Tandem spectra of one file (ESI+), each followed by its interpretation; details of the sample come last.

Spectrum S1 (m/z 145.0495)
strong (>30%): 99.0440 [C5H7O2+ (CH2O2 lost)]
medium (5-30%): 71.0494 [C4H7O+ (C2H2O3 lost)] 81.0336 [C5H5O+ (CH2O2 + H2O lost)] 85.0285 [C4H5O2+ (C2H4O2 lost)] 117.0698 121.9661 122.0192 127.0389 [C6H7O3+ (H2O lost)] 145.0494 [precursor]
weak (<5%): 83.0129 97.0076 100.0758 113.0232 118.9672
ID: Ion formula C6H9O4+; adduct and structure open. Confidence 1.00. Retention 6.8 min.

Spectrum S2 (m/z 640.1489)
strong (>30%): 84.0445 [C4H6NO+] 126.0549 [C6H8NO2+] 138.0549 [C7H8NO2+] 204.0866 [C8H14NO5+]
medium (5-30%): 96.0445 [C5H6NO+] 98.9840 [H4O4P+] 109.0284 [C6H5O2+] 144.0656 [C6H10NO3+] 168.0656 [C8H10NO3+] 186.0762 [C8H12NO4+] 261.0365 [C6H14O9P+]
weak (<5%): 81.0336 [C5H5O+] 97.0284 98.0601 [C5H8NO+]
ID: Ion formula C20H35NO20P+; adduct and structure open. Likely class: Organooxygen compounds. Confidence 0.98. Retention 6.8 min.

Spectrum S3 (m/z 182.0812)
strong (>30%): 136.0757 [C8H10NO+ (CH2O2 lost)] 164.0706 [C9H10NO2+ (H2O lost)] 182.0812 [precursor]
medium (5-30%): 81.0700 [C6H9+] 93.0698 [C7H9+ (C2H3NO3 lost)] 122.0600 [C7H8NO+ (C2H4O2 lost)] 124.0757 [C7H10NO+ (C2H2O2 lost)] 138.0551 [C7H8NO2+ (C2H4O lost)] 140.0704 [C7H10NO2+ (C2H2O lost)] 152.0704 [C8H10NO2+ (CH2O lost)] 154.0865 [C8H12NO2+ (CO lost)] 154.9416 164.0427 172.9524 176.9812
weak (<5%): 84.0807 91.0543 [C7H7+ (C2H5NO3 lost)] 95.0488 96.0805 [C6H10N+ (C3H2O3 lost)] 98.0597 102.0218 106.9708 108.0806 110.0602 [C6H8NO+ (C3H4O2 lost)] 118.0651 123.0680 131.9747 132.9589 134.0598 136.0474 136.1118 146.0317 155.9745 158.9727 164.1066 177.0070
ID: Ion formula C9H12NO3+; adduct and structure open. Confidence 0.99. Retention 6.9 min.

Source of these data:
Sample origin: Solanum lycopersicum
Acquired on: Q Exactive
This injection: material: Seedling; extract: methanol-water (1:1); time: 2 days post planting; method: Scherzo column, positive ESI, Q Exactive
Title: Tomato Endophyte Positive Mode
